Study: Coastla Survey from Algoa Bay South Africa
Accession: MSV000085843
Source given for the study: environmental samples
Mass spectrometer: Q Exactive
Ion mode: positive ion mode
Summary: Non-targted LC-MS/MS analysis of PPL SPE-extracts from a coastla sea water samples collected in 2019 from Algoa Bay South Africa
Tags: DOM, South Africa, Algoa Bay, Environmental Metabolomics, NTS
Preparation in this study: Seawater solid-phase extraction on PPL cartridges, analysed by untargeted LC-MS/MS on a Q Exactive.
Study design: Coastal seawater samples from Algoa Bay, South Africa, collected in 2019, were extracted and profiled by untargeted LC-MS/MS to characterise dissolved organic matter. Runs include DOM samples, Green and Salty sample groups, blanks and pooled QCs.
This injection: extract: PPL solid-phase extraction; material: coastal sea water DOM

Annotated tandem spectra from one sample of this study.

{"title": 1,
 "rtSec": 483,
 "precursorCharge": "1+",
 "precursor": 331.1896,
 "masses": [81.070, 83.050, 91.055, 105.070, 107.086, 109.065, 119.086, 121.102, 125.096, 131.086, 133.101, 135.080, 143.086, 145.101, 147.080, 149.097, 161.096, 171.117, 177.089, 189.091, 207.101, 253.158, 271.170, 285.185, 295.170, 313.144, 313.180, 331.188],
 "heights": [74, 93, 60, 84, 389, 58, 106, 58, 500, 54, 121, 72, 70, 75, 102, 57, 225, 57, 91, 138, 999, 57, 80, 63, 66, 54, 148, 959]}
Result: Unknown.

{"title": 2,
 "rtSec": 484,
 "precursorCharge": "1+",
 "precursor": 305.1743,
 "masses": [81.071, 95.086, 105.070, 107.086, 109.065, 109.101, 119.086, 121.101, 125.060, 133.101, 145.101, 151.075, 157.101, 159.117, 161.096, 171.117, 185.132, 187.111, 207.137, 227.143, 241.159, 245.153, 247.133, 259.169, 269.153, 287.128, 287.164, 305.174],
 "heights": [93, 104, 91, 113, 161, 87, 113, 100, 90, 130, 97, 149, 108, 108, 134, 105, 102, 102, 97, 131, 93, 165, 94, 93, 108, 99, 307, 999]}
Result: Composition C18H25O4+; not identified further. (p = 1.00)

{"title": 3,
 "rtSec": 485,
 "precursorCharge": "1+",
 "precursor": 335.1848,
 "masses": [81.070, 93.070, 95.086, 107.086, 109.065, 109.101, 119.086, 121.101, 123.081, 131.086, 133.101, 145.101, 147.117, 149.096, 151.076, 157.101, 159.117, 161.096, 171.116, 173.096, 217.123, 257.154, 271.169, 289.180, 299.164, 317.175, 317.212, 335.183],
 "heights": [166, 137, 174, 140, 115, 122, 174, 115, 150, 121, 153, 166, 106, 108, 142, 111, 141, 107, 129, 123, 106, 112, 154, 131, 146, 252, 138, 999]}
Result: Not annotated.

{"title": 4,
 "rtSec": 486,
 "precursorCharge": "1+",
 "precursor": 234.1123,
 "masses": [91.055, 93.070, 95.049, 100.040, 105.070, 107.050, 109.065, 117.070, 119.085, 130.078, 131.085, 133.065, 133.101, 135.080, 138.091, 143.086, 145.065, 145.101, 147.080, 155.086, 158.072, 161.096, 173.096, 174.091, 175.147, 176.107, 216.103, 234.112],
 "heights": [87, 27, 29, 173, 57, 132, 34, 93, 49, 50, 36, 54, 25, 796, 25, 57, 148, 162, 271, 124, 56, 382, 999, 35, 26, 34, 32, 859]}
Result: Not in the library, but it fragments like Metaxalone (Cc1cc(C)cc(OCC2CNC(=O)O2)c1) offset by +12.0000 = +C. So [M+H]+ of C13H15NO3. The formula is firmer than the structure.

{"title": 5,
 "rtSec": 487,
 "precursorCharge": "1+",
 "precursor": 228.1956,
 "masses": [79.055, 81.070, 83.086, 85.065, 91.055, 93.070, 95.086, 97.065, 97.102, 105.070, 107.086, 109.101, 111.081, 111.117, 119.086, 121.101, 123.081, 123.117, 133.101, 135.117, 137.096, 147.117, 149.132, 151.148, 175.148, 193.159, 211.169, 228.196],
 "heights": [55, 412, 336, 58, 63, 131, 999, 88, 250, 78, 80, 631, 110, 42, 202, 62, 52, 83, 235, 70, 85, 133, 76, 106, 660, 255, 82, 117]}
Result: Composition C13H26NO2+; not identified further. Likely class: Fatty Acyls. (p = 1.00)

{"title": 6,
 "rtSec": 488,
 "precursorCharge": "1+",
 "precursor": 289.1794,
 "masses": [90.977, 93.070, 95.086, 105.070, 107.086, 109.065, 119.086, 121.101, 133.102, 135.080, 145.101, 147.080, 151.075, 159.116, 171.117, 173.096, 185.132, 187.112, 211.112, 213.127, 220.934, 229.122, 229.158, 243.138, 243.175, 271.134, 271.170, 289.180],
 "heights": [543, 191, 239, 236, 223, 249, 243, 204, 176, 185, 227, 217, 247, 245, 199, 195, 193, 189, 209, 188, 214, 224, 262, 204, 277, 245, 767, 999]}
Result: Composition C18H25O3+; not identified further. (p = 0.99)

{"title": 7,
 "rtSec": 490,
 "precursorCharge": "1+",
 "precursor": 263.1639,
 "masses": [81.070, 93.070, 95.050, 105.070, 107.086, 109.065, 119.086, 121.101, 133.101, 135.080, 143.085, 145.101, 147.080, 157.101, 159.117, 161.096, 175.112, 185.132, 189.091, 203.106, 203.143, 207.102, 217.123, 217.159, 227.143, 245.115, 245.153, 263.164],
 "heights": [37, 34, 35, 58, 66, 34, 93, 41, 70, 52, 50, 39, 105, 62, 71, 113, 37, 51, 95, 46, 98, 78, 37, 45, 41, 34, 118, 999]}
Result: Composition C16H23O3+; not identified further. (p = 1.00)

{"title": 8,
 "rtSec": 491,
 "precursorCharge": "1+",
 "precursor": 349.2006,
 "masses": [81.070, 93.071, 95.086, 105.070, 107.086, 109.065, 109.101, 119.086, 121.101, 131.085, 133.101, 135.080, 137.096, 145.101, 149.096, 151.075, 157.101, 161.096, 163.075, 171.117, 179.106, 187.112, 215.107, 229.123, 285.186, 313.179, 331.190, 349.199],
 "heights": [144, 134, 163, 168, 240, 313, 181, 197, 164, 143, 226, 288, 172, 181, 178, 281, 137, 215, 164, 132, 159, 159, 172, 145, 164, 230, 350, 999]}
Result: Unassigned.

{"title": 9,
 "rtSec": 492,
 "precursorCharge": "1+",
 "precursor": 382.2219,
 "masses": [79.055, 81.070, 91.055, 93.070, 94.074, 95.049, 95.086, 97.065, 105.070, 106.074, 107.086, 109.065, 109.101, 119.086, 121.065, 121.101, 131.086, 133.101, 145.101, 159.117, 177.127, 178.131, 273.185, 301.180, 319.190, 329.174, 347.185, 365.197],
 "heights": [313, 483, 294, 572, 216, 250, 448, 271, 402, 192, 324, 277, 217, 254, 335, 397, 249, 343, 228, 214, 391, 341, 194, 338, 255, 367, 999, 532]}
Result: Likely formula C20H28O6 ([M+NH4]+, ion C20H32NO6+). (p = 0.96)

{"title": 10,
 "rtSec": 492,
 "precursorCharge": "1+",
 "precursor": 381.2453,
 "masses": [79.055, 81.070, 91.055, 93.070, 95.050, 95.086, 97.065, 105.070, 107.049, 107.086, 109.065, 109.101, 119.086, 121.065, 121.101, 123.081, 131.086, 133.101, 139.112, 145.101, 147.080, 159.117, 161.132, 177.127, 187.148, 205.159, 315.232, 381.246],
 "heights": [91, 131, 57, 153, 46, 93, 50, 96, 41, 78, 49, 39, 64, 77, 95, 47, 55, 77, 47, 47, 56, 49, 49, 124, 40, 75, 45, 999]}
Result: The ion is best explained as C22H37O3S+.

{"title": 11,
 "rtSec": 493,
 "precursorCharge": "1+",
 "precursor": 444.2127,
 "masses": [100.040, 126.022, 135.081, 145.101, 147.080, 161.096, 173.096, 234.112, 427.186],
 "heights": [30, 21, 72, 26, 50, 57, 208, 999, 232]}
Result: Composition C23H30N3O6+; not identified further. Likely class: Benzene and substituted derivatives. (p = 1.00)

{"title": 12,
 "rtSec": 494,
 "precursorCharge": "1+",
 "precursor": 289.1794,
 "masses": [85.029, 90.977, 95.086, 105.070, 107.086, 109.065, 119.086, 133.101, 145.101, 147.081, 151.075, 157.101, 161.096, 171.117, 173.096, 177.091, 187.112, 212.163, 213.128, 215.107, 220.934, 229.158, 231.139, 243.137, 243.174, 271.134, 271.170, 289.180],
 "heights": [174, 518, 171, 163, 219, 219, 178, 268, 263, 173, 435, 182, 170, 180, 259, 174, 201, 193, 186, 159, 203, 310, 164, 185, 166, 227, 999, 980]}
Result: Composition C18H25O3+; not identified further. (p = 1.00)

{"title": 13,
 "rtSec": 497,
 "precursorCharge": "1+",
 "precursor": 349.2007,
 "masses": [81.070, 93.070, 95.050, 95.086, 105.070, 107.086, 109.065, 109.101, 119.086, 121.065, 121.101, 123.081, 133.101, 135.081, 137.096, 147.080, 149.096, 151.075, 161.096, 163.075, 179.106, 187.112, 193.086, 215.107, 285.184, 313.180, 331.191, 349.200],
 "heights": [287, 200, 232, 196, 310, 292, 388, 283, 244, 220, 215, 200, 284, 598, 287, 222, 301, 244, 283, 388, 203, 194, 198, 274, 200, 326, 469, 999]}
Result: Composition C20H29O5+; not identified further. (p = 1.00)

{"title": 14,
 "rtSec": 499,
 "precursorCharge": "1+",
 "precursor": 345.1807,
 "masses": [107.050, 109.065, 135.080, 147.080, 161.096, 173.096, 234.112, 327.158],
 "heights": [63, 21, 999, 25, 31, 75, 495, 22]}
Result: Composition C19H25N2O4+; not identified further. (p = 0.97)

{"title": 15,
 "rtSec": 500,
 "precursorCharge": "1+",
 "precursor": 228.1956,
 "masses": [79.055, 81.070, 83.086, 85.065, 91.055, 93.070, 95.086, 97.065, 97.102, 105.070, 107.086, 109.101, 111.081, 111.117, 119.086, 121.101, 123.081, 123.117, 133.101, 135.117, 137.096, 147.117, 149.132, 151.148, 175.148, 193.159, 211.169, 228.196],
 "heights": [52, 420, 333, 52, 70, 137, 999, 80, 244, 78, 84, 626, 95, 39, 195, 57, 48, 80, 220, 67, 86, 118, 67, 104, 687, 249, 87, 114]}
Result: Composition C13H26NO2+; not identified further. Likely class: Fatty Acyls. (p = 1.00)

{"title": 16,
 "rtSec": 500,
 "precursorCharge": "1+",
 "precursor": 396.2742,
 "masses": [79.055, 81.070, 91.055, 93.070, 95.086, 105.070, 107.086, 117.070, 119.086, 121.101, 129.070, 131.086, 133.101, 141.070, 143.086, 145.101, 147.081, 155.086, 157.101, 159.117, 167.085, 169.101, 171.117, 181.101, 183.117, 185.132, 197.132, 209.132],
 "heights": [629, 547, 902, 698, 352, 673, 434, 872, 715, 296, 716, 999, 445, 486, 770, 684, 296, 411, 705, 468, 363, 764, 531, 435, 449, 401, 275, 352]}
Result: Composition C22H38NO5+; not identified further. (p = 1.00)

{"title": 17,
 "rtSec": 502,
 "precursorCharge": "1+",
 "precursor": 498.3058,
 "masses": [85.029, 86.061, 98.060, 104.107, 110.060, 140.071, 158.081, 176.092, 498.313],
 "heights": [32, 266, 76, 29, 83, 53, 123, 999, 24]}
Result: Tentative composition C26H44NO8+. (p = 0.69)

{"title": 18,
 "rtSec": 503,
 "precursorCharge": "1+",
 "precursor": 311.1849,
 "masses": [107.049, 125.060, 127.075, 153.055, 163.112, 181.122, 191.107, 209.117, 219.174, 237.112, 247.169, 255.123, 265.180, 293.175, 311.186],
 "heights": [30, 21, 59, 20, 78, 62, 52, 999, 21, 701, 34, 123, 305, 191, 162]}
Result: Composition C17H27O5+; not identified further. (p = 0.94)

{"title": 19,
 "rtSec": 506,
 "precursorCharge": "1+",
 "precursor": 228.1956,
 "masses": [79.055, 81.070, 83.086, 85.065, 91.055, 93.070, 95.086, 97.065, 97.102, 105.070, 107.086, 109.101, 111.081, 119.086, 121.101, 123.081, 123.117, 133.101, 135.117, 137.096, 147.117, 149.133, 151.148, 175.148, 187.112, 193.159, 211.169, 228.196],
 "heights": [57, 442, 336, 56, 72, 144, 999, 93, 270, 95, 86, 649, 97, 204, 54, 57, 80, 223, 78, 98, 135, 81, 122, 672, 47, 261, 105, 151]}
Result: Composition C13H26NO2+; not identified further. Likely class: Fatty Acyls. (p = 1.00)

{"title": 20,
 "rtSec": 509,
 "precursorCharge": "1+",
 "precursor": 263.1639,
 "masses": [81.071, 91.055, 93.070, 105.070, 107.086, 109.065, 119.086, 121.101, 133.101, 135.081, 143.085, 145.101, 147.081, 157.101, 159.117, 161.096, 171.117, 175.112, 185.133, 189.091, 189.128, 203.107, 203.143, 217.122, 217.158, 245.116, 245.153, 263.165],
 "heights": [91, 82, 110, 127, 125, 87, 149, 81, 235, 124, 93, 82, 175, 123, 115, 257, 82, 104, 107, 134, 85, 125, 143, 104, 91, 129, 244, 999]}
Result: Composition C16H23O3+; not identified further. (p = 1.00)

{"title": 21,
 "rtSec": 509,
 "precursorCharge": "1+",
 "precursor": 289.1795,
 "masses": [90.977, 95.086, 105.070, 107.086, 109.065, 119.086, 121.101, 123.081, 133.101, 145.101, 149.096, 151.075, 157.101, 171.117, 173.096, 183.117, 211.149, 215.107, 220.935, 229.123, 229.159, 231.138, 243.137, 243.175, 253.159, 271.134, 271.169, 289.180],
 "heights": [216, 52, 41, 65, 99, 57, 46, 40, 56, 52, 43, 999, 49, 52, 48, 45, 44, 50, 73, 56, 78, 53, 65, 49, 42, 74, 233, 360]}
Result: Composition C18H25O3+; not identified further. (p = 1.00)

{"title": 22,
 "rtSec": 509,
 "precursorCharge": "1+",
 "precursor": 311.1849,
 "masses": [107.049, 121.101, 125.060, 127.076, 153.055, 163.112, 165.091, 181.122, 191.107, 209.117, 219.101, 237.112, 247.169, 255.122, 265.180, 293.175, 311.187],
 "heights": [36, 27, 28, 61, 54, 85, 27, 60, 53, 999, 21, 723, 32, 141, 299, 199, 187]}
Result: Composition C17H27O5+; not identified further. (p = 0.94)
